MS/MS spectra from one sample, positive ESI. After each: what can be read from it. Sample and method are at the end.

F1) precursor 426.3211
93.0700 9 C7H9+
105.0701 12 C8H9+
107.0855 10 C8H11+
119.0856 8 C9H11+
133.1018 7 C10H13+
147.1166 7 C11H15+
199.1483 8 C15H19+
337.2516 9 C24H33O+ (H11NO4 lost)
355.2626 100 C24H35O2+ (H9NO3 lost)
373.2733 41 C24H37O3+ (2 H2O + NH3 lost)
Call: Tentative: cholic acid (C24H40O5, [M+NH4]+), CC(CCC(=O)O)C1CCC2C3C(O)CC4CC(O)CCC4(C)C3CC(O)C12C, or a close isomer. RT 6.4 min.

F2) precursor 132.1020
69.0700 3
86.0964 100 C5H12N+ (CH2O2 lost)
88.0042 25
89.0020 12
97.0096 32
98.0072 15
106.0149 4
115.9642 7
Call: Ion C6H14NO2+, likely [M+H]+ of C6H13NO2; structure open. Class: Carboxylic acids and derivatives. RT 6.1 min.
Chance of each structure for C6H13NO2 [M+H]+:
  Leucine, CC(C)CC(N)C(=O)O: 13%
  Isoleucine, CCC(C)C(N)C(=O)O: 6%
  Norleucine, CCCCC(N)C(=O)O: 4%
  none of these: 77%

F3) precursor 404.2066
57.0338 4 C3H5O+
69.0336 16 C4H5O+
83.0493 4 C5H7O+
93.0699 20 C7H9+
105.0699 100 C8H9+
121.0649 42 C8H9O+
129.0543 6 C6H9O3+
147.0650 5 C6H11O4+
267.1231 5 C14H19O5+
387.1794 4 C22H27O6+ (NH3 lost)
Call: Ion C22H30NO6+, likely [M+NH4]+ of C22H26O6; structure open. RT 6.3 min.
Chance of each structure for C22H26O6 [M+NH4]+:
  Cc1ccc(C2OC3COC(c4ccc(C)cc4)OC3C(C(O)CO)O2)cc1: 47%
  Cc1ccc(C2OCC(C(O)C(O)C3COC(c4ccc(C)cc4)O3)O2)cc1: 9%
  Cc1ccccc1C1OC2COC(c3ccccc3C)OC2C(C(O)CO)O1: 4%
  Cc1ccc(C2OCC(C3OC(c4ccc(C)cc4)OC3C(O)CO)O2)cc1: 3%
  none of these: 37%

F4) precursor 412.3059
60.0812 15 C3H10N+
67.0546 14 C5H7+
69.0702 6 C5H9+
79.0545 5 C6H7+
81.0701 11 C6H9+
85.0285 100 C4H5O2+
93.0701 6 C7H9+
109.1014 6 C8H13+
145.0497 5 C6H9O4+
412.3059 82 C23H42NO5+ (precursor)
Call: [M+H]+ of CAR 16:2;O, C23H41NO5 (rule-based lipid annotation). Only the carbons, unsaturation and extra oxygens of the chain are known. RT 6.0 min.

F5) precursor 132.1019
69.0700 3
86.0964 100 C5H12N+ (CH2O2 lost)
88.0042 19
89.0019 10
97.0096 24
98.0073 14
115.9641 6
Call: Ion C6H14NO2+, likely [M+H]+ of C6H13NO2; structure open. Class: Carboxylic acids and derivatives. RT 5.7 min.
Chance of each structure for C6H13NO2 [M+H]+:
  Leucine, CC(C)CC(N)C(=O)O: 13%
  Isoleucine, CCC(C)C(N)C(=O)O: 6%
  Norleucine, CCCCC(N)C(=O)O: 4%
  none of these: 77%

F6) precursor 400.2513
67.0543 26 C5H7+
69.0699 11 C5H9+
79.0542 17 C6H7+
81.0699 24 C6H9+
87.0260 11 C4H7S+
93.0697 16 C7H9+
95.0854 25 C7H11+
336.2350 13 C20H34NOS+ (CH2O2 + H2O lost)
382.2415 26 C21H36NO3S+ (H2O lost)
400.2507 100 C21H38NO4S+ (precursor)
Call: Ion formula C21H38NO4S+; adduct and structure open. RT 6.6 min.

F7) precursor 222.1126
58.0653 51 C3H8N+
107.0490 9 C7H7O+
111.9684 6
118.0413 17 C8H6O+•
119.0493 42 C8H7O+
135.0444 34 C8H7O2+ (C4H9NO lost)
157.9736 11
163.0386 12 C9H7O3+ (C3H9N lost)
178.1228 27 C11H16NO+ (CO2 lost)
222.1122 100 C12H16NO3+ (precursor)
Call: Ion formula C12H16NO3+; adduct and structure open. RT 6.7 min.

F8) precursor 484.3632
81.0700 11 C6H9+
93.0698 11 C7H9+
95.0855 17 C7H11+
105.0699 12 C8H9+
119.0857 10 C9H11+
145.1013 18 C11H13+
159.1167 13 C12H15+
213.1637 10 C16H21+
413.3047 100 C27H41O3+ (H9NO3 lost)
431.3154 62 C27H43O4+ (2 H2O + NH3 lost)
Call: Ion formula C27H50NO6+; adduct and structure open. Class: Steroids and steroid derivatives. RT 6.2 min.

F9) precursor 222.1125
58.0654 47 C3H8N+
107.0490 9 C7H7O+
111.9685 8
118.0415 10 C8H6O+•
119.0492 44 C8H7O+
135.0440 31 C8H7O2+ (C4H9NO lost)
157.9735 9
163.0388 25 C9H7O3+ (C3H9N lost)
178.1223 29 C11H16NO+ (CO2 lost)
222.1122 100 C12H16NO3+ (precursor)
Call: Ion formula C12H16NO3+; adduct and structure open. RT 6.6 min.

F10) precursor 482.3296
75.0263 96 C3H7S+
92.0528 19 C3H10NS+
105.0699 8 C8H9+
159.1169 7 C12H15+
209.1324 12 C16H17+
213.1638 7 C16H21+
319.2418 11 C24H31+
337.2523 21 C24H33O+
428.2977 100 C27H42NOS+ (3 H2O lost)
446.3079 24 C27H44NO2S+ (2 H2O lost)
Call: Ion formula C27H48NO4S+; adduct and structure open. Class: Steroids and steroid derivatives. RT 6.3 min.

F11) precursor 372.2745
67.0543 66 C5H7+
79.0541 72 C6H7+
81.0698 82 C6H9+
93.0699 70 C7H9+
105.0700 86 C8H9+
117.0699 55 C9H9+
133.1012 74 C10H13+
161.0962 100 C11H13O+
179.1063 51 C11H15O2+
301.2167 85 C20H29O2+ (H9NO3 lost)
Call: Ion C20H38NO5+, likely [M+NH4]+ of C20H34O5; structure open. Class: Fatty Acyls. RT 6.0 min.
Chance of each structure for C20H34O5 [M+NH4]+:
  13,14-dihydro-15-keto-PGF2alpha (LMFA03010027), CCCCCC(=O)CCC1C(O)CC(O)C1CC=CCCCC(=O)O: 36%
  none of these: 64%

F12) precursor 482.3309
98.0602 43 C5H8NO+
107.0856 15 C8H11+
108.0478 97 C3H10NOS+
339.2681 14 C24H35O+
382.3104 53 C26H40NO+
400.3210 54 C26H42NO2+ (CH6O2S lost)
411.2888 19
429.2994 25
446.3089 100 C27H44NO2S+ (2 H2O lost)
464.3193 70 C27H46NO3S+ (H2O lost)
Call: Ion C27H48NO4S+, likely [M+H]+ of C27H47NO4S; structure open. Class: Steroids and steroid derivatives. RT 6.1 min.
Chance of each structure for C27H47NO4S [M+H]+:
  CC(CCC(=O)NCCS(C)=O)C1CCC2C3C(O)CC4CC(O)CCC4(C)C3CCC12C: 27%
  CC(CCC(=O)NCCS(C)=O)C1CCC2C3CCC4CC(O)CCC4(C)C3CC(O)C12C: 11%
  CC(CCC(=O)NCCS(C)=O)C1CCC2C3CC(O)C4CC(O)CCC4(C)C3CCC12C (in silico): 6%
  none of these: 56%

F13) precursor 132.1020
69.0700 3
86.0964 100 C5H12N+ (CH2O2 lost)
88.0042 22
89.0019 12
97.0096 25
98.0072 14
115.9641 6
117.9595 4
Call: Ion C6H14NO2+, likely [M+H]+ of C6H13NO2; structure open. Class: Carboxylic acids and derivatives. RT 5.8 min.
Chance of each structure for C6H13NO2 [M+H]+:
  Leucine, CC(C)CC(N)C(=O)O: 13%
  Isoleucine, CCC(C)C(N)C(=O)O: 6%
  Norleucine, CCCCC(N)C(=O)O: 4%
  none of these: 77%

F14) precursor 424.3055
101.0599 8 C5H9O2+
105.0700 9 C8H9+
143.0857 11 C11H11+
145.1008 10 C11H13+
157.1009 9 C12H13+
183.1169 8 C14H15+
197.1324 10 C15H17+
353.2471 100 C24H33O2+ (H9NO3 lost)
371.2581 81 C24H35O3+ (2 H2O + NH3 lost)
389.2675 16
Call: Formula C24H38O5, ion [M+NH4]+. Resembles 3-Dehydrocholic acid (CC(CCC(=O)O)C1CCC2C3C(O)CC4CC(=O)CCC4(C)C3CC(O)C12C) but not peak for peak; possibly an isomer. Compound class: Lipids and lipid-like molecules / Steroids and steroid derivatives. RT 6.0 min.

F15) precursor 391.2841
81.0698 11 C6H9+
105.0699 13 C8H9+
107.0856 11 C8H11+
119.0855 16 C9H11+
133.1012 12 C10H13+
145.1012 13 C11H13+
159.1169 12 C12H15+
213.1634 15 C16H21+
355.2629 100 C24H35O2+ (2 H2O lost)
373.2739 12 C24H37O3+ (H2O lost)
Call: C24H40O5, seen as [M+H-H2O]+. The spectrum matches cholic acid, CC(CCC(=O)O)C1CCC2C3C(O)CC4CC(O)CCC4(C)C3CC(O)C12C (MSI level 2). A positional isomer or stereoisomer could give the same spectrum. RT 6.2 min.

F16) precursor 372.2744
67.0543 35 C5H7+
79.0543 44 C6H7+
93.0699 38 C7H9+
105.0700 56 C8H9+
117.0699 100 C9H9+
119.0857 38 C9H11+
131.0855 40 C10H11+
133.1014 65 C10H13+
161.0963 61 C11H13O+
301.2165 58 C20H29O2+ (H9NO3 lost)
Call: Ion C20H38NO5+, likely [M+NH4]+ of C20H34O5; structure open. Class: Fatty Acyls. RT 5.9 min.
Chance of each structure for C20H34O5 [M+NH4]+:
  13,14-dihydro-15-keto-PGF2alpha (LMFA03010027), CCCCCC(=O)CCC1C(O)CC(O)C1CC=CCCCC(=O)O: 36%
  none of these: 64%

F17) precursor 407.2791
105.0700 13 C8H9+
147.1168 14 C11H15+
197.1327 14 C15H17+
213.1641 14 C16H21+
243.1378 29
307.2421 28 C23H31+
335.2361 19 C24H31O+ (H8O4 lost)
353.2470 100 C24H33O2+ (3 H2O lost)
371.2579 39 C24H35O3+ (2 H2O lost)
389.2679 27 C24H37O4+ (H2O lost)
Call: Neutral formula C24H38O5 ([M+H]+); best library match 3-alpha-7-beta-12-keto, SMILES CC(CCC(=O)O)C1CCC2C3C(O)CC4CC(O)CCC4(C)C3CC(=O)C12C. RT 5.8 min.

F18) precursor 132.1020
86.0964 100 C5H12N+ (CH2O2 lost)
88.0042 31
89.0019 16
97.0096 34
98.0073 18
106.0149 3
115.9641 9
117.9597 5
Call: Ion C6H14NO2+, likely [M+H]+ of C6H13NO2; structure open. Class: Carboxylic acids and derivatives. RT 6.0 min.
Chance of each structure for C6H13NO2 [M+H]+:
  Leucine, CC(C)CC(N)C(=O)O: 13%
  Isoleucine, CCC(C)C(N)C(=O)O: 6%
  Norleucine, CCCCC(N)C(=O)O: 4%
  none of these: 77%

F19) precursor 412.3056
107.0855 9 C8H11+
133.1011 8 C10H13+
159.1170 9 C12H15+
171.1170 13 C13H15+
199.1481 8 C15H19+
213.1638 9 C16H21+
281.2260 8 C21H29+
323.2366 9 C23H31O+ (H11NO4 lost)
341.2474 100 C23H33O2+ (H9NO3 lost)
359.2579 48 C23H35O3+ (2 H2O + NH3 lost)
Call: Ion formula C23H42NO5+; adduct and structure open. Class: Steroids and steroid derivatives. RT 5.8 min.

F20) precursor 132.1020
69.0701 4
86.0964 100 C5H12N+ (CH2O2 lost)
88.0042 22
89.0019 14
97.0096 29
98.0073 17
115.9642 7
117.9596 3
132.1021 4 C6H14NO2+ (precursor)
Call: Ion C6H14NO2+, likely [M+H]+ of C6H13NO2; structure open. Class: Carboxylic acids and derivatives. RT 5.8 min.
Chance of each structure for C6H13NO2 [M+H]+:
  Leucine, CC(C)CC(N)C(=O)O: 13%
  Isoleucine, CCC(C)C(N)C(=O)O: 6%
  Norleucine, CCCCC(N)C(=O)O: 4%
  none of these: 77%

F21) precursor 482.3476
81.0700 17 C6H9+
105.0703 21 C8H9+
107.0860 18 C8H11+
133.1017 17 C10H13+
145.1015 17 C11H13+
147.1177 18 C11H15+
159.1172 22 C12H15+
253.1949 16 C19H25+
411.2893 100 C27H39O3+ (H9NO3 lost)
429.2993 79 C27H41O4+ (2 H2O + NH3 lost)
Call: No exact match. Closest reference: trihydroxycholestanoic acid, CC(CCCC(C)C1CCC2C3C(O)CC4CC(O)CCC4(C)C3CC(O)C12C)C(=O)O ([M+NH4]+ 468.3684), shifted by +13.9793 (+O -H2). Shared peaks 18, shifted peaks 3. That gives C27H44O6 ([M+NH4]+). Most simply CH2 oxidized to a carbonyl, position undetermined. The link is tentative. RT 6.5 min.

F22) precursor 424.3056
95.0855 7 C7H11+
105.0700 10 C8H9+
119.0855 7 C9H11+
145.1013 9 C11H13+
157.1013 11 C12H13+
159.1169 9 C12H15+
335.2361 7 C24H31O+ (H11NO4 lost)
353.2473 100 C24H33O2+ (H9NO3 lost)
371.2578 67 C24H35O3+ (2 H2O + NH3 lost)
389.2678 12
Call: Level 3: C24H38O5 | [M+NH4]+ | 3-Dehydrocholic acid or isomer | CC(CCC(=O)O)C1CCC2C3C(O)CC4CC(=O)CCC4(C)C3CC(O)C12C. RT 6.0 min.

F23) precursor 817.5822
81.0699 7 C6H9+
95.0855 7 C7H11+
107.0856 8 C8H11+
119.0857 8 C9H11+
133.1013 7 C10H13+
145.1013 11 C11H13+
159.1171 9 C12H15+
213.1638 8 C16H21+
355.2628 100 C24H35O2+
373.2733 69 C24H37O3+
Call: Ion formula C48H81O10+; adduct and structure open. RT 6.2 min.
Chance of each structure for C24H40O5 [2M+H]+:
  Muricholic acid, CC(CCC(=O)O)C1CCC2C3C(O)C(O)C4CC(O)CCC4(C)C3CCC12C: 30%
  3a,4b,7a-trihydroxy-5b-cholanoic acid, CC(CCC(=O)O)C1CCC2C3C(O)CC4C(O)C(O)CCC4(C)C3CCC12C: 3%
  none of these: 67%

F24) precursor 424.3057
119.0856 7 C9H11+
145.1014 6 C11H13+
157.1013 5 C12H13+
159.1168 6 C12H15+
211.1480 6 C16H19+
335.2366 10 C24H31O+ (H11NO4 lost)
353.2472 37 C24H33O2+ (H9NO3 lost)
371.2578 100 C24H35O3+ (2 H2O + NH3 lost)
389.2684 6
424.3052 15 C24H42NO5+ (precursor)
Call: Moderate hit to 3-Dehydrocholic acid, CC(CCC(=O)O)C1CCC2C3C(O)CC4CC(=O)CCC4(C)C3CC(O)C12C; C24H38O5 as [M+NH4]+. The formula is firmer than the structure. RT 6.1 min.

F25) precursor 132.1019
69.0698 3
86.0964 100 C5H12N+ (CH2O2 lost)
88.0042 31
89.0019 17
97.0096 32
98.0073 19
106.0148 5
115.9641 8
117.9597 5
Call: Ion C6H14NO2+, likely [M+H]+ of C6H13NO2; structure open. RT 6.4 min.
Chance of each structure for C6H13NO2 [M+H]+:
  Leucine, CC(C)CC(N)C(=O)O: 13%
  Isoleucine, CCC(C)C(N)C(=O)O: 6%
  Norleucine, CCCCC(N)C(=O)O: 4%
  none of these: 77%

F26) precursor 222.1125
58.0653 61 C3H8N+
59.0732 8
107.0490 9 C7H7O+
118.0414 24 C8H6O+•
119.0492 58 C8H7O+
135.0443 36 C8H7O2+ (C4H9NO lost)
153.9807 6
163.0390 22 C9H7O3+ (C3H9N lost)
178.1227 34 C11H16NO+ (CO2 lost)
222.1121 100 C12H16NO3+ (precursor)
Call: Ion formula C12H16NO3+; adduct and structure open. RT 6.4 min.

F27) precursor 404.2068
61.0286 4
69.0336 14 C4H5O+
83.0491 5 C5H7O+
93.0699 21 C7H9+
105.0700 100 C8H9+
111.0439 4
121.0648 40 C8H9O+
129.0546 4 C6H9O3+
147.0650 5 C6H11O4+
267.1234 4
Call: Ion C22H30NO6+, likely [M+NH4]+ of C22H26O6; structure open. RT 6.0 min.
Chance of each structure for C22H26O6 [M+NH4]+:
  Cc1ccc(C2OC3COC(c4ccc(C)cc4)OC3C(C(O)CO)O2)cc1: 47%
  Cc1ccc(C2OCC(C(O)C(O)C3COC(c4ccc(C)cc4)O3)O2)cc1: 9%
  Cc1ccccc1C1OC2COC(c3ccccc3C)OC2C(C(O)CO)O1: 4%
  Cc1ccc(C2OCC(C3OC(c4ccc(C)cc4)OC3C(O)CO)O2)cc1: 3%
  none of these: 37%

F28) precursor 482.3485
75.0261 36
93.0701 20 C7H9+
95.0854 21 C7H11+
143.0858 31 C11H11+
145.1014 30 C11H13+
169.1014 24 C13H13+
393.2776 64
411.2885 100 C27H39O3+ (H9NO3 lost)
429.3000 51 C27H41O4+ (2 H2O + NH3 lost)
447.3113 42 C27H43O5+ (H2O + NH3 lost)
Call: Ion C27H48NO6+, likely [M+NH4]+ of C27H44O6; structure open. Class: Steroids and steroid derivatives. RT 5.9 min.

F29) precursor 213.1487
55.0546 22 C4H7+
67.0544 79 C5H7+
69.0701 21 C5H9+
79.0543 37 C6H7+
81.0699 100 C6H9+
93.0700 67 C7H9+
95.0856 21 C7H11+
107.0856 34 C8H11+
149.1327 41 C11H17+ (CH2O2 + H2O lost)
159.1170 21 C12H15+ (3 H2O lost)
Call: Ion formula C12H21O3+; adduct and structure open. RT 5.9 min.

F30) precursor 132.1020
86.0964 100 C5H12N+ (CH2O2 lost)
88.0043 26
89.0019 13
97.0096 31
98.0073 19
106.0150 4
115.9641 7
117.9598 3
Call: Ion C6H14NO2+, likely [M+H]+ of C6H13NO2; structure open. Class: Carboxylic acids and derivatives. RT 6.0 min.
Chance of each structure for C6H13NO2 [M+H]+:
  Leucine, CC(C)CC(N)C(=O)O: 13%
  Isoleucine, CCC(C)C(N)C(=O)O: 6%
  Norleucine, CCCCC(N)C(=O)O: 4%
  none of these: 77%

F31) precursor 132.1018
69.0700 3
86.0964 100 C5H12N+ (CH2O2 lost)
88.0042 27
89.0020 12
97.0096 31
98.0073 17
106.0150 4
115.9641 7
116.9719 3
117.9597 3
Call: Ion C6H14NO2+, likely [M+H]+ of C6H13NO2; structure open. Class: Carboxylic acids and derivatives. RT 6.2 min.
Chance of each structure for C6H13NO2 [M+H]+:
  Leucine, CC(C)CC(N)C(=O)O: 13%
  Isoleucine, CCC(C)C(N)C(=O)O: 6%
  Norleucine, CCCCC(N)C(=O)O: 4%
  none of these: 77%

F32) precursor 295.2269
55.0182 66 C3H3O+
55.0546 38 C4H7+
67.0543 45 C5H7+
79.0543 29 C6H7+
81.0700 61 C6H9+
91.0544 28 C7H7+
95.0855 33 C7H11+
111.0805 67 C7H11O+
277.2160 100 C18H29O2+ (H2O lost)
295.2265 62 C18H31O3+ (precursor)
Call: Ion formula C18H31O3+; adduct and structure open. RT 5.8 min.

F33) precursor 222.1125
58.0653 51 C3H8N+
107.0492 13 C7H7O+
111.9689 8
118.0412 14 C8H6O+•
119.0492 42 C8H7O+
135.0441 29 C8H7O2+ (C4H9NO lost)
157.9738 8
163.0392 16 C9H7O3+ (C3H9N lost)
178.1226 26 C11H16NO+ (CO2 lost)
222.1122 100 C12H16NO3+ (precursor)
Call: Ion formula C12H16NO3+; adduct and structure open. RT 6.5 min.

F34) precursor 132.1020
69.0700 3
86.0964 100 C5H12N+ (CH2O2 lost)
88.0042 26
89.0019 12
97.0096 27
98.0073 14
115.9641 7
Call: Ion C6H14NO2+, likely [M+H]+ of C6H13NO2; structure open. Class: Carboxylic acids and derivatives. RT 6.1 min.
Chance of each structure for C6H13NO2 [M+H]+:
  Leucine, CC(C)CC(N)C(=O)O: 13%
  Isoleucine, CCC(C)C(N)C(=O)O: 6%
  Norleucine, CCCCC(N)C(=O)O: 4%
  none of these: 77%

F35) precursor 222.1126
58.0654 61 C3H8N+
59.0732 6
107.0492 12 C7H7O+
111.9683 11
118.0413 23 C8H6O+•
119.0493 66 C8H7O+
135.0439 39 C8H7O2+ (C4H9NO lost)
163.0389 21 C9H7O3+ (C3H9N lost)
178.1225 30 C11H16NO+ (CO2 lost)
222.1120 100 C12H16NO3+ (precursor)
Call: Ion formula C12H16NO3+; adduct and structure open. RT 6.5 min.

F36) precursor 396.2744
67.0544 100 C5H7+
79.0542 95 C6H7+
81.0699 69 C6H9+
93.0700 93 C7H9+
105.0699 76 C8H9+
117.0700 96 C9H9+
131.0857 90 C10H11+
145.1015 66 C11H13+
169.1012 68 C13H13+
187.1120 71 C13H15O+
Call: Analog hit: 2(3H)-Furanone, 5-[4-[1-(acetyloxy)-4-oxo-5-[(2Z)-2-penten-1-yl]-2-cyclopenten-1-yl]butyl]dihydro- | CCC=CCC1C(=O)C=CC1(CCCCC1CCC(=O)O1)OC(C)=O | [M+NH4]+ | delta +30.0470 | +C2H6. 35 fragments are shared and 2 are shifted. So [M+NH4]+ of C22H34O5. The link is tentative. RT 6.1 min.

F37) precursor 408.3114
81.0698 7 C6H9+
91.0627 7
107.0853 9 C8H11+
145.1011 8 C11H13+
159.1169 11 C12H15+
199.1481 7 C15H19+
213.1635 8 C16H21+
239.1790 7
355.2630 100 C24H35O2+ (2 H2O + NH3 lost)
373.2736 44 C24H37O3+ (H2O + NH3 lost)
Call: Ion formula C24H42NO4+; adduct and structure open. Class: Steroids and steroid derivatives. RT 6.2 min.
Chance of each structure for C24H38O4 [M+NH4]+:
  Apocholic acid, CC(CCC(=O)O)C1CCC2=C3CCC4CC(O)CCC4(C)C3CC(O)C21C: 37%
  7alpha-hydroxy-3-oxo-5beta-cholan-24-oate, CC(CCC(=O)O)C1CCC2C3C(O)CC4CC(=O)CCC4(C)C3CCC12C: 7%
  none of these: 56%

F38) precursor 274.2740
57.0700 12 C4H9+
61.0932 4
70.0651 7 C4H8N+
86.0962 10 C5H12N+
157.1341 6
165.0967 5
212.2376 46 C14H30N+ (C2H6O2 lost)
217.8521 5
274.2739 100 C16H36NO2+ (precursor)
Call: Ion C16H36NO2+, likely [M+H]+ of C16H35NO2; structure open. RT 5.9 min.
Chance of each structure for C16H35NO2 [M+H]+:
  2-[2-(dodecylamino)ethoxy]ethanol, CCCCCCCCCCCCNCCOCCO: 8%
  Lauryldiethanolamine, CCCCCCCCCCCCN(CCO)CCO: 5%
  none of these: 87%

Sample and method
Organism or sample type: Mus musculus
MS platform: Q Exactive
Run details: material: ileum; extract: 70% methanol
Project: BAAT knockout mouse metabolome
